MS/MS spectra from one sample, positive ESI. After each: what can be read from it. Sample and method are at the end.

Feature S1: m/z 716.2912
137.0596(100) = C8H9O2+; 459.1792(48) = C28H27O6+; 297.1118(44) = C18H17O4+; 175.0752(38) = C11H11O2+; 471.1803(36); 285.1115(24) = C17H17O4+; 161.0596(19) = C10H9O2+; 187.0751(17) = C12H11O2+; 335.1283(16) = C21H19O4+; 309.1115(15) = C19H17O4+
489.1897(13) = C29H29O7+; 323.1266(11); 353.1365(10); 439.1552(9); 303.1011(9) = C20H15O3+; 321.1116(9) = C20H17O4+; 265.0860(8) = C17H13O3+; 277.0861(7) = C18H13O3+
Annotation: Likely formula C36H42O14 ([M+NH4]+, ion C36H46NO14+). Confidence 0.93. It comes off at 4.9 min.

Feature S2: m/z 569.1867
281.1017(100) = C14H17O6+; 249.0754(74) = C13H13O5+; 177.0545(71) = C10H9O3+; 201.0544(63) = C12H9O3+; 127.0390(40); 231.0650(22) = C13H11O4+; 175.0389(19) = C10H7O3+; 219.0649(15) = C12H11O4+; 425.1438(9) = C20H25O10+; 443.1544(8) = C20H27O11+
217.0493(8) = C12H9O4+; 145.0283(6) = C9H5O2+; 263.0914(6) = C14H15O5+; 233.0802(4) = C13H13O4+
Annotation: Ion formula C26H33O14+; adduct and structure open. Confidence 0.99. It comes off at 4.6 min.

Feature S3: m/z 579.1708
297.0754(100) = C17H13O5+; 321.0753(78) = C19H13O5+; 267.0648(76) = C16H11O4+; 351.0859(56) = C20H15O6+; 399.1070(53) = C21H19O8+; 381.0966(52) = C21H17O7+; 363.0862(45); 417.1162(15); 333.0756(8); 345.0752(8)
255.0654(5) = C15H11O4+; 279.0648(5) = C17H11O4+; 307.0963(4) = C19H15O4+; 85.0289(4) = C4H5O2+
Annotation: Likely formula C27H30O14 ([M+H]+, ion C27H31O14+). Likely class: Flavonoids. Confidence 0.99. It comes off at 4.6 min.

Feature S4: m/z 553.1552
121.0285(100) = C7H5O2+; 127.0390(44); 265.0698(11) = C13H13O6+; 145.0493(6) = C6H9O4+; 139.0388(5) = C7H7O3+
Annotation: Ion formula C25H29O14+; adduct and structure open. Confidence 1.00. It comes off at 4.9 min.

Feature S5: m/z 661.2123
127.0390(100); 177.0545(81) = C10H9O3+; 201.0546(11) = C12H9O3+; 339.1071(9) = C16H19O8+; 535.1767(9); 325.1070(8) = C19H17O5+; 137.0593(7) = C8H9O2+; 179.0699(6) = C10H11O3+; 145.0287(5) = C9H5O2+; 147.0437(5) = C9H7O2+
97.0288(5) = C5H5O2+; 355.1175(4) = C20H19O6+
Annotation: Best ion formula, uncertain: C32H37O15+. Confidence 0.51. It comes off at 4.7 min.

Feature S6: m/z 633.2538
137.0597(100) = C8H9O2+; 311.1275(68) = C19H19O4+; 175.0753(40) = C11H11O2+; 323.1275(37) = C20H19O4+; 113.0599(33) = C6H9O2+; 131.0703(29) = C6H11O3+; 69.0341(28) = C4H5O+; 279.1014(22) = C18H15O3+; 291.1013(21) = C19H15O3+; 161.0597(19) = C10H9O2+
95.0495(14) = C6H7O+; 187.0752(12) = C12H11O2+; 251.1068(11) = C17H15O2+; 199.0752(11) = C13H11O2+
Annotation: Ion formula C32H41O13+; adduct and structure open. Confidence 0.97. It comes off at 4.6 min.

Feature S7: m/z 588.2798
588.2798(100) = precursor; 408.2166(58) = C25H30NO4+; 570.2694(23) = C31H40NO9+ loss of H2O; 426.2270(14) = C25H32NO5+; 396.2164(9) = C24H30NO4+; 558.2682(7) = C30H40NO9+ loss of CH2O; 124.1121(7) = C8H14N+; 297.1119(5) = C18H17O4+; 161.0597(4) = C10H9O2+; 376.1913(4) = C24H26NO3+
211.0596(3) = C10H11O5+
Annotation: Likely formula C31H41NO10 ([M+H]+, ion C31H42NO10+). Confidence 0.89. It comes off at 4.6 min.

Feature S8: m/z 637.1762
355.0807(100) = C19H15O7+; 325.0703(89) = C18H13O6+; 379.0809(80) = C21H15O7+; 409.0913(56) = C22H17O8+; 439.1015(49) = C23H19O9+; 457.1117(44) = C23H21O10+; 421.0916(39); 313.0702(16) = C17H13O6+; 337.0705(13) = C19H13O6+; 403.0808(11)
391.0816(8); 475.1222(8) = C23H23O11+; 393.0967(6) = C22H17O7+; 365.0992(6)
Annotation: Likely formula C29H32O16 ([M+H]+, ion C29H33O16+). Confidence 0.99. It comes off at 4.6 min.

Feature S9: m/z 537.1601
249.0754(100) = C13H13O5+; 127.0390(82); 175.0388(23) = C10H7O3+; 201.0544(22) = C12H9O3+; 219.0650(11) = C12H11O4+; 231.0650(10) = C13H11O4+; 177.0545(8) = C10H9O3+; 217.0492(5) = C12H9O4+
Annotation: Ion formula C25H29O13+; adduct and structure open. Confidence 0.99. It comes off at 4.7 min.

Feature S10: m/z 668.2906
311.1273(100) = C19H19O4+; 137.0596(99) = C8H9O2+; 323.1274(42) = C20H19O4+; 175.0752(38) = C11H11O2+; 279.1014(24) = C18H15O3+; 161.0595(20) = C10H9O2+; 341.1380(17) = C20H21O5+; 131.0703(12) = C6H11O3+; 291.1012(11) = C19H15O3+; 187.0751(10) = C12H11O2+
113.0599(9) = C6H9O2+; 251.1059(6) = C17H15O2+; 69.0342(5) = C4H5O+; 329.1371(5); 85.0289(5) = C4H5O2+; 199.0751(4) = C13H11O2+
Annotation: Likely formula C32H42O14 ([M+NH4]+, ion C32H46NO14+). Likely class: 2-arylbenzofuran flavonoids. Confidence 0.99. It comes off at 4.6 min.

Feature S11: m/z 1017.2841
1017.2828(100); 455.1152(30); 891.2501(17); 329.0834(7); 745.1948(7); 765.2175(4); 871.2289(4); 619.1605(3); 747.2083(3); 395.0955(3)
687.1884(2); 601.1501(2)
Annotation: No annotation. It comes off at 4.9 min.

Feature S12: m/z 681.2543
249.0755(100) = C13H13O5+; 137.0596(67) = C8H9O2+; 471.1803(39) = C29H27O6+; 297.1117(30) = C18H17O4+; 335.1273(25) = C21H19O4+; 175.0751(23) = C11H11O2+; 285.1121(22) = C17H17O4+; 459.1794(19) = C28H27O6+; 127.0389(18); 681.2550(18) = precursor
161.0597(17) = C10H9O2+; 439.1537(15) = C28H23O5+; 187.0750(14) = C12H11O2+; 175.0385(14) = C10H7O3+; 309.1113(12) = C19H17O4+; 321.1118(12) = C20H17O4+; 501.1878(10); 199.0752(9) = C13H11O2+
Annotation: Ion formula C36H41O13+; adduct and structure open. Confidence 0.93. It comes off at 4.9 min.

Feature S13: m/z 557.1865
251.0912(100) = C13H15O5+; 177.0545(79) = C10H9O3+; 219.0651(29) = C12H11O4+; 127.0385(5)
Annotation: Ion formula C25H33O14+; adduct and structure open. Confidence 0.94. It comes off at 4.8 min.

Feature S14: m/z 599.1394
449.0861(100) = C24H17O9+; 461.0863(60) = C25H17O9+; 503.0970(55) = C27H19O10+ loss of C2H8O4; 295.0599(32) = C17H11O5+; 527.0976(26) = C29H19O10+ loss of H8O4; 563.1175(26) = C29H23O12+ loss of 2 H2O; 337.0697(20) = C19H13O6+; 545.1071(19) = C29H21O11+ loss of 3 H2O; 379.0803(18) = C21H15O7+; 479.0972(16) = C25H19O10+
515.0970(16) = C28H19O10+ loss of CH8O4; 533.1074(14) = C28H21O11+ loss of CH6O3; 283.0598(14) = C16H11O5+; 581.1281(13) = C29H25O13+ loss of H2O; 349.0701(7) = C20H13O6+; 361.0702(7) = C21H13O6+; 313.0707(7) = C17H13O6+; 336.0626(6)
Annotation: Likely formula C29H26O14 ([M+H]+, ion C29H27O14+). Confidence 0.95. It comes off at 4.9 min.

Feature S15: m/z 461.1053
461.1050(100) = precursor; 149.0208(13) = C6H6NaO3+; 335.0732(12) = C14H16NaO8+; 335.0325(1); 433.2400(1)
Annotation: Likely formula C20H22O11 ([M+Na]+, ion C20H22NaO11+). Confidence 0.97. It comes off at 4.6 min.
Possible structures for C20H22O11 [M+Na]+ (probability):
- COc1cc(C(=O)OCC2OC(Oc3c(C)occc3=O)C(O)C(O)C2O)ccc1O (in silico) (23%)
- not listed (77%)

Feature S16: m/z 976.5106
457.3307(100) = C29H45O4+; 439.3204(63) = C29H43O3+; 85.0289(56) = C4H5O2+; 145.0495(56) = C6H9O4+; 411.3252(38) = C28H43O2+; 127.0390(28); 421.3094(28) = C29H41O2+; 485.3250(27) = C30H45O5+; 393.3145(25) = C28H41O+; 97.0287(23) = C5H5O2+
467.3146(17) = C30H43O4+; 163.0599(16) = C6H11O5+; 221.1534(16) = C14H21O2+; 191.1429(15) = C13H19O+; 115.0392(10) = C5H7O3+; 175.1480(8) = C13H19+; 201.1636(8) = C15H21+; 187.1476(7) = C14H19+
Annotation: Likely formula C47H74O20 ([M+NH4]+, ion C47H78NO20+). Likely class: Prenol lipids. Confidence 0.99. It comes off at 4.6 min.

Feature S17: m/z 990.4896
485.3259(100) = C30H45O5+; 467.3156(78) = C30H43O4+; 449.3054(37) = C30H41O3+; 439.3205(33) = C29H43O3+; 163.0600(31) = C6H11O5+; 421.3093(28) = C29H41O2+; 503.3356(24) = C30H47O6+; 205.1586(20) = C14H21O+; 97.0288(19) = C5H5O2+; 141.0181(18) = C6H5O4+
221.1536(17) = C14H21O2+; 115.0391(16) = C5H7O3+; 403.2994(16) = C29H39O+; 263.1638(15) = C16H23O3+; 145.0493(13) = C6H9O4+; 457.3300(12) = C29H45O4+; 251.1637(12) = C15H23O3+; 85.0289(11) = C4H5O2+
Annotation: Likely formula C47H72O21 ([M+NH4]+, ion C47H76NO21+). Confidence 0.99. It comes off at 4.8 min.

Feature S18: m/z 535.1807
177.0545(100) = C10H9O3+; 373.1217(26); 258.0951(12); 257.0915(10); 372.1187(8); 201.0546(7) = C12H9O3+; 145.0284(7) = C9H5O2+; 355.1149(6); 127.0390(6); 321.0959(6) = C16H17O7+
325.1074(4) = C19H17O5+; 137.0597(4) = C8H9O2+
Annotation: Ion formula C26H31O12+; adduct and structure open. Confidence 0.99. It comes off at 4.8 min.

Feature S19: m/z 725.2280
147.0439(100) = C9H7O2+; 275.0910(18) = C15H15O5+; 127.0390(17); 293.1016(5) = C15H17O6+
Annotation: Ion formula C33H41O18+; adduct and structure open. Confidence 0.99. It comes off at 4.8 min.

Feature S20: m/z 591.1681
591.1680(100) = precursor; 559.1420(29) = C25H28NaO13+ loss of CH4O; 433.1102(27) = C19H22NaO10+; 465.1366(23) = C20H26NaO11+; 486.1125(8) = C22H23NaO11+•; 360.0811(7) = C16H17NaO8+•; 485.1040(5) = C22H22NaO11+; 217.0469(3) = C10H10NaO4+; 289.0682(2) = C13H14NaO6+; 321.0929(2)
403.1004(2) = C18H20NaO9+
Annotation: Likely formula C26H32O14 ([M+Na]+, ion C26H32NaO14+). Confidence 0.98. It comes off at 4.7 min.

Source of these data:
Species: Saponaria officinalis
Instrument: Orbitrap Fusion
Study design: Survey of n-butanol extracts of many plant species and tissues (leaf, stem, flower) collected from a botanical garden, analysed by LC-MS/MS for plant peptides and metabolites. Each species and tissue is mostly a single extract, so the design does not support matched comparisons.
Material: stem
Setting: botanical garden, adult live plants
Study: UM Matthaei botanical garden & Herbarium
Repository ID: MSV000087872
